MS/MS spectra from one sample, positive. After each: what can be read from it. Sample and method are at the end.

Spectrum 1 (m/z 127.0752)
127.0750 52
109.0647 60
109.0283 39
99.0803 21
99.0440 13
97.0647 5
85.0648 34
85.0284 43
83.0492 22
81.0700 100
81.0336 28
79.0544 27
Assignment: Ion formula C7H11O2+; adduct and structure open. It comes off at 0.8 min.
Annotated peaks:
  79.0544 C6H7+ (loss of CH4O2)
  81.0336 C5H5O+ (loss of C2H6O)
  81.0700 C6H9+ (loss of CH2O2)
  83.0492 C5H7O+ (loss of C2H4O)
  85.0284 C4H5O2+ (loss of C3H6)
  85.0648 C5H9O+ (loss of C2H2O)
  97.0647 C6H9O+ (loss of CH2O)
  99.0440 C5H7O2+ (loss of C2H4)
  99.0803 C6H11O+ (loss of CO)
  109.0647 C7H9O+ (loss of H2O)
  127.0750 C7H11O2+ precursor

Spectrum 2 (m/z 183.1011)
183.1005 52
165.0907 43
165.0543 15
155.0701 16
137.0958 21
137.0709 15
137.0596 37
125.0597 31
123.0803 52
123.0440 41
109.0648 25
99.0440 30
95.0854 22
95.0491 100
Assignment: Ion formula C10H15O3+; adduct and structure open. It comes off at 0.5 min.
Annotated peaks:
  95.0491 C6H7O+ (loss of C4H8O2)
  95.0854 C7H11+ (loss of C3H4O3)
  99.0440 C5H7O2+ (loss of C5H8O)
  109.0648 C7H9O+ (loss of C3H6O2)
  123.0440 C7H7O2+ (loss of C3H8O)
  123.0803 C8H11O+ (loss of C2H4O2)
  125.0597 C7H9O2+ (loss of C3H6O)
  137.0596 C8H9O2+ (loss of C2H6O)
  137.0958 C9H13O+ (loss of CH2O2)
  155.0701 C8H11O3+ (loss of C2H4)
  165.0907 C10H13O2+ (loss of H2O)
  183.1005 C10H15O3+ precursor

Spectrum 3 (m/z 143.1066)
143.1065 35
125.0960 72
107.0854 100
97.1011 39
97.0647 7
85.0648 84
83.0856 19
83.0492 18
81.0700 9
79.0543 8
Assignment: C8H15O2+; most likely C8H14O2 as [M+H]+. No structure assigned. It comes off at 1.0 min.
Annotated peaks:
  79.0543 C6H7+ (loss of C2H8O2)
  81.0700 C6H9+ (loss of C2H6O2)
  83.0492 C5H7O+ (loss of C3H8O)
  83.0856 C6H11+ (loss of C2H4O2)
  85.0648 C5H9O+ (loss of C3H6O)
  97.0647 C6H9O+ (loss of C2H6O)
  97.1011 C7H13+ (loss of CH2O2)
  107.0854 C8H11+ (loss of 2 H2O)
  125.0960 C8H13O+ (loss of H2O)
  143.1065 C8H15O2+ precursor

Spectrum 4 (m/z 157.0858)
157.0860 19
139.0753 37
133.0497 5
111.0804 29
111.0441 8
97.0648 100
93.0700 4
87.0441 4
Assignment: Ion formula C8H13O3+; adduct and structure open. It comes off at 0.8 min.
Annotated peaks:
  87.0441 C4H7O2+ (loss of C4H6O)
  93.0700 C7H9+ (loss of CH2O2 + H2O)
  97.0648 C6H9O+ (loss of C2H4O2)
  111.0441 C6H7O2+ (loss of C2H6O)
  111.0804 C7H11O+ (loss of CH2O2)
  139.0753 C8H11O2+ (loss of H2O)
  157.0860 C8H13O3+ precursor

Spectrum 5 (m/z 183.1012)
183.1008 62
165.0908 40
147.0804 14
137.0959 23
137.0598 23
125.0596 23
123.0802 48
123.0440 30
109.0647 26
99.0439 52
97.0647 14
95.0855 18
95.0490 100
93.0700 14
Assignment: Ion formula C10H15O3+; adduct and structure open. It comes off at 0.7 min.
Annotated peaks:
  93.0700 C7H9+ (loss of C3H6O3)
  95.0490 C6H7O+ (loss of C4H8O2)
  95.0855 C7H11+ (loss of C3H4O3)
  97.0647 C6H9O+ (loss of C4H6O2)
  99.0439 C5H7O2+ (loss of C5H8O)
  109.0647 C7H9O+ (loss of C3H6O2)
  123.0440 C7H7O2+ (loss of C3H8O)
  123.0802 C8H11O+ (loss of C2H4O2)
  125.0596 C7H9O2+ (loss of C3H6O)
  137.0598 C8H9O2+ (loss of C2H6O)
  137.0959 C9H13O+ (loss of CH2O2)
  147.0804 C10H11O+ (loss of 2 H2O)
  165.0908 C10H13O2+ (loss of H2O)
  183.1008 C10H15O3+ precursor

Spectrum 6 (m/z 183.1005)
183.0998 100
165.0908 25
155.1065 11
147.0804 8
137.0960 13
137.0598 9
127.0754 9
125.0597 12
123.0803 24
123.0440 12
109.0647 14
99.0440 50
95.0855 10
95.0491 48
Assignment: Unassigned. It comes off at 0.8 min.

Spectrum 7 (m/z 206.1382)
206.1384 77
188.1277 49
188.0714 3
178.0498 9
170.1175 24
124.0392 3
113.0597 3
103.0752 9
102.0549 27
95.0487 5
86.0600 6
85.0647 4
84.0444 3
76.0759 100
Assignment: [M+H]+ of Dexpanthenol (C9H19NO4); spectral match. OC(C(=O)NCCCO)C(C)(C)CO. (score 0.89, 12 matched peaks). It comes off at 0.6 min.
Annotated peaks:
  76.0759 C3H10NO+ (loss of C6H10O3)
  84.0444 C4H6NO+ (loss of C5H14O3)
  85.0647 C5H9O+ (loss of C4H11NO3)
  86.0600 C4H8NO+ (loss of C5H12O3)
  95.0487 C6H7O+ (loss of C3H13NO3)
  102.0549 C4H8NO2+ (loss of C5H12O2)
  103.0752 C5H11O2+ (loss of C4H9NO2)
  113.0597 C6H9O2+ (loss of C3H11NO2)
  170.1175 C9H16NO2+ (loss of 2 H2O)
  188.1277 C9H18NO3+ (loss of H2O)
  206.1384 C9H20NO4+ precursor

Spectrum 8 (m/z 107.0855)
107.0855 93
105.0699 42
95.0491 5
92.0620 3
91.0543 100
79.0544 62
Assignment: Ion formula C8H11+; adduct and structure open. It comes off at 0.9 min.
Annotated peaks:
  79.0544 C6H7+ (loss of C2H4)
  91.0543 C7H7+ (loss of CH4)
  107.0855 C8H11+ precursor

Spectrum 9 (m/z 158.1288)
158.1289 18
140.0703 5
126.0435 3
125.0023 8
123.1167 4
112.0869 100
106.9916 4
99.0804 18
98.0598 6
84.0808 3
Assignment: Ion formula C7H16N3O+; adduct and structure open. It comes off at 0.6 min.
Annotated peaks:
  98.0598 C5H8NO+ (loss of C2H8N2)
  99.0804 C6H11O+ (loss of CH5N3)
  112.0869 C5H10N3+ (loss of C2H6O)
  158.1289 C7H16N3O+ precursor

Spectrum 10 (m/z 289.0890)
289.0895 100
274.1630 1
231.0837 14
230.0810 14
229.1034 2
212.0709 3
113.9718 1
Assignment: Not annotated. It comes off at 0.7 min.

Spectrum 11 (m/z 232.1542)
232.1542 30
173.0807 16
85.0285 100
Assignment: Ion formula C11H22NO4+; adduct and structure open. It comes off at 0.6 min.
Annotated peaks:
  85.0285 C4H5O2+ (loss of C7H17NO2)
  173.0807 C8H13O4+ (loss of C3H9N)
  232.1542 C11H22NO4+ precursor

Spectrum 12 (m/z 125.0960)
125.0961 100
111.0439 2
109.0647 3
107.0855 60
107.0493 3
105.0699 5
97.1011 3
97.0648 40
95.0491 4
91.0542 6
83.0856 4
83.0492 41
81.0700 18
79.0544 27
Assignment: Ion formula C8H13O+; adduct and structure open. Class: Organooxygen compounds. It comes off at 0.8 min.
Annotated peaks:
  79.0544 C6H7+ (loss of C2H6O)
  81.0700 C6H9+ (loss of C2H4O)
  83.0492 C5H7O+ (loss of C3H6)
  83.0856 C6H11+ (loss of C2H2O)
  91.0542 C7H7+ (loss of CH6O)
  95.0491 C6H7O+ (loss of C2H6)
  97.0648 C6H9O+ (loss of C2H4)
  97.1011 C7H13+ (loss of CO)
  107.0855 C8H11+ (loss of H2O)
  109.0647 C7H9O+ (loss of CH4)
  125.0961 C8H13O+ precursor

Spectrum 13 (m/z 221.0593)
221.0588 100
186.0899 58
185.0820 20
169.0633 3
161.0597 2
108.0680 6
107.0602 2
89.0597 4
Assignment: C10H10ClN4+; most likely C10H9ClN4 as [M+H]+. No structure assigned. It comes off at 0.7 min.
Possible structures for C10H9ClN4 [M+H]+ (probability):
  0.29 4-N-(6-chloropyridazin-3-yl)benzene-1,4-diamine, Nc1ccc(Nc2ccc(Cl)nn2)cc1
  0.04 4-N-(5-chloropyrimidin-2-yl)benzene-1,4-diamine, Nc1ccc(Nc2ncc(Cl)cn2)cc1
  0.03 Nc1ccc(Nc2nccc(Cl)n2)cc1 (in silico)
  0.64 none of these
Annotated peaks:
  185.0820 C10H9N4+ (loss of HCl)
  186.0899 C10H10N4+•
  221.0588 C10H10ClN4+ precursor

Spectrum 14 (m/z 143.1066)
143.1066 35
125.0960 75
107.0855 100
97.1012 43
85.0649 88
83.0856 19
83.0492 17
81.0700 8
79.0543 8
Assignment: C8H15O2+; most likely C8H14O2 as [M+H]+. No structure assigned. It comes off at 0.9 min.
Annotated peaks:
  79.0543 C6H7+ (loss of C2H8O2)
  81.0700 C6H9+ (loss of C2H6O2)
  83.0492 C5H7O+ (loss of C3H8O)
  83.0856 C6H11+ (loss of C2H4O2)
  85.0649 C5H9O+ (loss of C3H6O)
  97.1012 C7H13+ (loss of CH2O2)
  107.0855 C8H11+ (loss of 2 H2O)
  125.0960 C8H13O+ (loss of H2O)
  143.1066 C8H15O2+ precursor

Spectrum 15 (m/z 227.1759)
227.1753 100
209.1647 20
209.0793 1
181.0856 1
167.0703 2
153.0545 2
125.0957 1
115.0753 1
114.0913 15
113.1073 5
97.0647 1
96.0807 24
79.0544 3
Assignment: Ion formula C12H23N2O2+; adduct and structure open. It comes off at 0.8 min.
Annotated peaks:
  79.0544 C6H7+ (loss of C6H16N2O2)
  96.0807 C6H10N+ (loss of C6H13NO2)
  97.0647 C6H9O+ (loss of C6H14N2O)
  113.1073 C6H13N2+ (loss of C6H10O2)
  114.0913 C6H12NO+ (loss of C6H11NO)
  115.0753 C6H11O2+ (loss of C6H12N2)
  209.1647 C12H21N2O+ (loss of H2O)
  227.1753 C12H23N2O2+ precursor

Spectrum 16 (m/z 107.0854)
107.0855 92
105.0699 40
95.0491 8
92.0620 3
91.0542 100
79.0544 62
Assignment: Ion formula C8H11+; adduct and structure open. It comes off at 1.0 min.
Annotated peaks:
  79.0544 C6H7+ (loss of C2H4)
  91.0542 C7H7+ (loss of CH4)
  107.0855 C8H11+ precursor

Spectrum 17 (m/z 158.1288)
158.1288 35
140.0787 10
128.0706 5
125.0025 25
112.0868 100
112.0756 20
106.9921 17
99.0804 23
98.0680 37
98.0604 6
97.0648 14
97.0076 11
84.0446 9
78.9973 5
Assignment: Ion formula C7H16N3O+; adduct and structure open. It comes off at 0.7 min.
Annotated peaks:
  84.0446 C4H6NO+ (loss of C3H10N2)
  97.0648 C6H9O+ (loss of CH7N3)
  98.0604 C5H8NO+ (loss of C2H8N2)
  99.0804 C6H11O+ (loss of CH5N3)
  112.0756 C6H10NO+ (loss of CH6N2)
  112.0868 C5H10N3+ (loss of C2H6O)
  158.1288 C7H16N3O+ precursor

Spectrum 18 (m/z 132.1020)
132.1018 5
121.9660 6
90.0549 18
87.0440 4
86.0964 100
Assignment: C6H14NO2+; most likely C6H13NO2 as [M+H]+. No structure assigned. Class: Carboxylic acids and derivatives. It comes off at 0.5 min.
Possible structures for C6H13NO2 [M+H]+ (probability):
  0.10 2-(propylamino)propanoic acid, CCCNC(C)C(=O)O
  0.09 Leucine, CC(C)CC(N)C(=O)O
  0.81 none of these
Annotated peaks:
  86.0964 C5H12N+ (loss of CH2O2)
  87.0440 C4H7O2+ (loss of C2H7N)
  90.0549 C3H8NO2+ (loss of C3H6)
  132.1018 C6H14NO2+ precursor

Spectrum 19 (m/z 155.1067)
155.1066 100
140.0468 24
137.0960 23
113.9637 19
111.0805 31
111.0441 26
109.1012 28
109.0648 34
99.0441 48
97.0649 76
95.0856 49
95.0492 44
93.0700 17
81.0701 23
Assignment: C9H15O2+; most likely C9H14O2 as [M+H]+. No structure assigned. It comes off at 0.9 min.
Annotated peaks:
  81.0701 C6H9+ (loss of C3H6O2)
  93.0700 C7H9+ (loss of C2H6O2)
  95.0492 C6H7O+ (loss of C3H8O)
  95.0856 C7H11+ (loss of C2H4O2)
  97.0649 C6H9O+ (loss of C3H6O)
  99.0441 C5H7O2+ (loss of C4H8)
  109.0648 C7H9O+ (loss of C2H6O)
  109.1012 C8H13+ (loss of CH2O2)
  111.0441 C6H7O2+ (loss of C3H8)
  111.0805 C7H11O+ (loss of C2H4O)
  137.0960 C9H13O+ (loss of H2O)
  155.1066 C9H15O2+ precursor

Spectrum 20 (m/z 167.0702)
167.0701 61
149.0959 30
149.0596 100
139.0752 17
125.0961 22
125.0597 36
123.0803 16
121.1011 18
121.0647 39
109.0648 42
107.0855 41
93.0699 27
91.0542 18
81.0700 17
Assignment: Ion formula C9H11O3+; adduct and structure open. It comes off at 1.0 min.
Annotated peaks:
  81.0700 C6H9+ (loss of C3H2O3)
  91.0542 C7H7+ (loss of C2H4O3)
  93.0699 C7H9+ (loss of C2H2O3)
  109.0648 C7H9O+ (loss of C2H2O2)
  121.0647 C8H9O+ (loss of CH2O2)
  123.0803 C8H11O+ (loss of CO2)
  125.0597 C7H9O2+ (loss of C2H2O)
  139.0752 C8H11O2+ (loss of CO)
  149.0596 C9H9O2+ (loss of H2O)
  167.0701 C9H11O3+ precursor

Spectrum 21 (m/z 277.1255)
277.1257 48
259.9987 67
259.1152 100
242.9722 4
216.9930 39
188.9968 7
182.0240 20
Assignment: No confident match or formula. It comes off at 0.7 min.

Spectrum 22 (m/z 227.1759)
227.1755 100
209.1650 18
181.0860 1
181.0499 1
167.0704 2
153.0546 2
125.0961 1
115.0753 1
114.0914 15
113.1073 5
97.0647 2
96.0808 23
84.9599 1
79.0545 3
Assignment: Ion formula C12H23N2O2+; adduct and structure open. It comes off at 0.9 min.
Annotated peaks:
  79.0545 C6H7+ (loss of C6H16N2O2)
  96.0808 C6H10N+ (loss of C6H13NO2)
  97.0647 C6H9O+ (loss of C6H14N2O)
  113.1073 C6H13N2+ (loss of C6H10O2)
  114.0914 C6H12NO+ (loss of C6H11NO)
  115.0753 C6H11O2+ (loss of C6H12N2)
  125.0961 C8H13O+ (loss of C4H10N2O)
  209.1650 C12H21N2O+ (loss of H2O)
  227.1755 C12H23N2O2+ precursor

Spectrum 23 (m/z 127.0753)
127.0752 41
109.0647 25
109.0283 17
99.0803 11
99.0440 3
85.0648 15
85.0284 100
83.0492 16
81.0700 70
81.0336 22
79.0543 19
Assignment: Ion formula C7H11O2+; adduct and structure open. It comes off at 0.6 min.
Annotated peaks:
  79.0543 C6H7+ (loss of CH4O2)
  81.0336 C5H5O+ (loss of C2H6O)
  81.0700 C6H9+ (loss of CH2O2)
  83.0492 C5H7O+ (loss of C2H4O)
  85.0284 C4H5O2+ (loss of C3H6)
  85.0648 C5H9O+ (loss of C2H2O)
  99.0803 C6H11O+ (loss of CO)
  109.0647 C7H9O+ (loss of H2O)
  127.0752 C7H11O2+ precursor

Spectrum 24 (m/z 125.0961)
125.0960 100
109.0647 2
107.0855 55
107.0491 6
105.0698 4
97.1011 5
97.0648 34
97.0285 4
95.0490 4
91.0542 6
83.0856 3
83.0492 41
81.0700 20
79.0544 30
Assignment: Ion formula C8H13O+; adduct and structure open. It comes off at 1.0 min.
Annotated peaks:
  79.0544 C6H7+ (loss of C2H6O)
  81.0700 C6H9+ (loss of C2H4O)
  83.0492 C5H7O+ (loss of C3H6)
  83.0856 C6H11+ (loss of C2H2O)
  91.0542 C7H7+ (loss of CH6O)
  95.0490 C6H7O+ (loss of C2H6)
  97.0648 C6H9O+ (loss of C2H4)
  97.1011 C7H13+ (loss of CO)
  107.0855 C8H11+ (loss of H2O)
  109.0647 C7H9O+ (loss of CH4)
  125.0960 C8H13O+ precursor

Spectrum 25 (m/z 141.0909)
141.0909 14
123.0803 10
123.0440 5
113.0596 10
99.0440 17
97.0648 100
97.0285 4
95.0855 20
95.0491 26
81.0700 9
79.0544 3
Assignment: Ion formula C8H13O2+; adduct and structure open. It comes off at 0.7 min.
Annotated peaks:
  81.0700 C6H9+ (loss of C2H4O2)
  95.0491 C6H7O+ (loss of C2H6O)
  95.0855 C7H11+ (loss of CH2O2)
  97.0285 C5H5O2+ (loss of C3H8)
  97.0648 C6H9O+ (loss of C2H4O)
  99.0440 C5H7O2+ (loss of C3H6)
  113.0596 C6H9O2+ (loss of C2H4)
  123.0803 C8H11O+ (loss of H2O)
  141.0909 C8H13O2+ precursor

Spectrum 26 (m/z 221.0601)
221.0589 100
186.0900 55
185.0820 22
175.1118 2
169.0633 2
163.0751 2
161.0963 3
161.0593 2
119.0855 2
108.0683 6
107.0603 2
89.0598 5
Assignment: Not annotated. It comes off at 0.8 min.

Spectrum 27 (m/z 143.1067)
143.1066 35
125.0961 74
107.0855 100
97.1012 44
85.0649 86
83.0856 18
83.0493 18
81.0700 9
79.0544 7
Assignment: C8H15O2+; most likely C8H14O2 as [M+H]+. No structure assigned. It comes off at 0.8 min.
Annotated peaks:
  79.0544 C6H7+ (loss of C2H8O2)
  81.0700 C6H9+ (loss of C2H6O2)
  83.0493 C5H7O+ (loss of C3H8O)
  83.0856 C6H11+ (loss of C2H4O2)
  85.0649 C5H9O+ (loss of C3H6O)
  97.1012 C7H13+ (loss of CH2O2)
  107.0855 C8H11+ (loss of 2 H2O)
  125.0961 C8H13O+ (loss of H2O)
  143.1066 C8H15O2+ precursor

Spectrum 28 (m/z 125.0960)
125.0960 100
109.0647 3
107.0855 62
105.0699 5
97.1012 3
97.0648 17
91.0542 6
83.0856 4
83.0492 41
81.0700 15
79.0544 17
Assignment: Ion formula C8H13O+; adduct and structure open. Class: Organooxygen compounds. It comes off at 1.0 min.
Annotated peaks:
  79.0544 C6H7+ (loss of C2H6O)
  81.0700 C6H9+ (loss of C2H4O)
  83.0492 C5H7O+ (loss of C3H6)
  83.0856 C6H11+ (loss of C2H2O)
  91.0542 C7H7+ (loss of CH6O)
  97.0648 C6H9O+ (loss of C2H4)
  97.1012 C7H13+ (loss of CO)
  107.0855 C8H11+ (loss of H2O)
  109.0647 C7H9O+ (loss of CH4)
  125.0960 C8H13O+ precursor

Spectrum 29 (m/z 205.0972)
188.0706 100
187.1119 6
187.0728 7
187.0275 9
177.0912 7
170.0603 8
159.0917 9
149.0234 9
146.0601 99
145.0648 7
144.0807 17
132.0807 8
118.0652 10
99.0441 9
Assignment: [M+H]+ of C11H12N2O2. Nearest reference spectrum Tryptophan, c1ccc2[nH]cc(CC(N)C(=O)O)c2c1; the fit is partial, so an isomer is as likely. The isomer O=C(O)CNCc1c[nH]c2ccccc12 fits about as well. Belongs to Organoheterocyclic compounds > Indoles and derivatives. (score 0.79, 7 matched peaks). It comes off at 0.9 min.
Annotated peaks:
  118.0652 C8H8N+ (loss of C3H5NO2)
  132.0807 C9H10N+ (loss of C2H3NO2)
  144.0807 C10H10N+ (loss of CH3NO2)
  146.0601 C9H8NO+ (loss of C2H5NO)
  159.0917 C10H11N2+ (loss of CH2O2)
  170.0603 C11H8NO+ (loss of H2O + NH3)
  188.0706 C11H10NO2+ (loss of NH3)

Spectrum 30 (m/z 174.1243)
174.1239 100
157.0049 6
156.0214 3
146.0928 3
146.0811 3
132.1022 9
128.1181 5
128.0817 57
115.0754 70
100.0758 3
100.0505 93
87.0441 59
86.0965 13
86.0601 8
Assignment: C7H16N3O2+; most likely C7H15N3O2 as [M+H]+. No structure assigned. Class: Carboxylic acids and derivatives. It comes off at 0.8 min.
Possible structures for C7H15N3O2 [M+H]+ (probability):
  0.17 ethyl 4-(diaminomethylideneamino)butanoate, CCOC(=O)CCCNC(=N)N (in silico)
  0.83 none of these
Annotated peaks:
  86.0601 C4H8NO+ (loss of C3H8N2O)
  86.0965 C5H12N+ (loss of C2H4N2O2)
  87.0441 C4H7O2+ (loss of C3H9N3)
  100.0505 C3H6N3O+ (loss of C4H10O)
  115.0754 C6H11O2+ (loss of CH5N3)
  128.0817 C5H10N3O+ (loss of C2H6O)
  128.1181 C6H14N3+ (loss of CH2O2)
  132.1022 C6H14NO2+ (loss of CH2N2)
  174.1239 C7H16N3O2+ precursor

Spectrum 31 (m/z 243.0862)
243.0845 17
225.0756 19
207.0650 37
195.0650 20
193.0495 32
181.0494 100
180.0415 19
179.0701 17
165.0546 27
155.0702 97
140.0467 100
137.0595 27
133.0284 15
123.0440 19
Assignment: C11H15O6+; most likely C11H14O6 as [M+H]+. No structure assigned. Class: Organooxygen compounds. It comes off at 1.1 min.
Possible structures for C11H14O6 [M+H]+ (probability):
  0.48 2,3-dihydroxy-1-(4-hydroxy-3,5-dimethoxyphenyl)propan-1-one, COc1cc(C(=O)C(O)CO)cc(OC)c1O
  0.04 methyl 2-hydroxy-2-(4-hydroxy-3,5-dimethoxyphenyl)acetate, COC(=O)C(O)c1cc(OC)c(O)c(OC)c1
  0.48 none of these
Annotated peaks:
  123.0440 C7H7O2+ (loss of C4H8O4)
  133.0284 C8H5O2+ (loss of C3H10O4)
  137.0595 C8H9O2+ (loss of C3H6O4)
  140.0467 C7H8O3+•
  155.0702 C8H11O3+ (loss of C3H4O3)
  165.0546 C9H9O3+ (loss of C2H6O3)
  179.0701 C10H11O3+ (loss of CH2O2 + H2O)
  180.0415 C9H8O4+•
  181.0494 C9H9O4+ (loss of C2H6O2)
  193.0495 C10H9O4+ (loss of CH6O2)
  195.0650 C10H11O4+ (loss of CH4O2)
  207.0650 C11H11O4+ (loss of 2 H2O)
  225.0756 C11H13O5+ (loss of H2O)
  243.0845 C11H15O6+ precursor

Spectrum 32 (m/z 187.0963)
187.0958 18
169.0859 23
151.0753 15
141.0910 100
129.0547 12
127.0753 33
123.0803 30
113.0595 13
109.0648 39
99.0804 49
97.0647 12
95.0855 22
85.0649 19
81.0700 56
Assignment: C9H15O4+; most likely C9H14O4 as [M+H]+. No structure assigned. It comes off at 0.8 min.
Annotated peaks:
  81.0700 C6H9+ (loss of C3H6O4)
  85.0649 C5H9O+ (loss of C4H6O3)
  95.0855 C7H11+ (loss of C2H4O4)
  97.0647 C6H9O+ (loss of C3H6O3)
  99.0804 C6H11O+ (loss of C3H4O3)
  109.0648 C7H9O+ (loss of C2H6O3)
  113.0595 C6H9O2+ (loss of C3H6O2)
  123.0803 C8H11O+ (loss of CH2O2 + H2O)
  127.0753 C7H11O2+ (loss of C2H4O2)
  129.0547 C6H9O3+ (loss of C3H6O)
  141.0910 C8H13O2+ (loss of CH2O2)
  151.0753 C9H11O2+ (loss of 2 H2O)
  169.0859 C9H13O3+ (loss of H2O)
  187.0958 C9H15O4+ precursor

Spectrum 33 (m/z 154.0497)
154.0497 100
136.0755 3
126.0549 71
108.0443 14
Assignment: C7H8NO3+; most likely C7H7NO3 as [M+H]+. No structure assigned. Class: Pyridines and derivatives. It comes off at 0.6 min.
Annotated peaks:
  108.0443 C6H6NO+ (loss of CH2O2)
  126.0549 C6H8NO2+ (loss of CO)
  154.0497 C7H8NO3+ precursor

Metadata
Species named by the depositors: Homo sapiens
Acquired on: Q Exactive
Extract: ethanol
Material: surface swab
Setting: house
Title: Homechem LCMS data
Keywords: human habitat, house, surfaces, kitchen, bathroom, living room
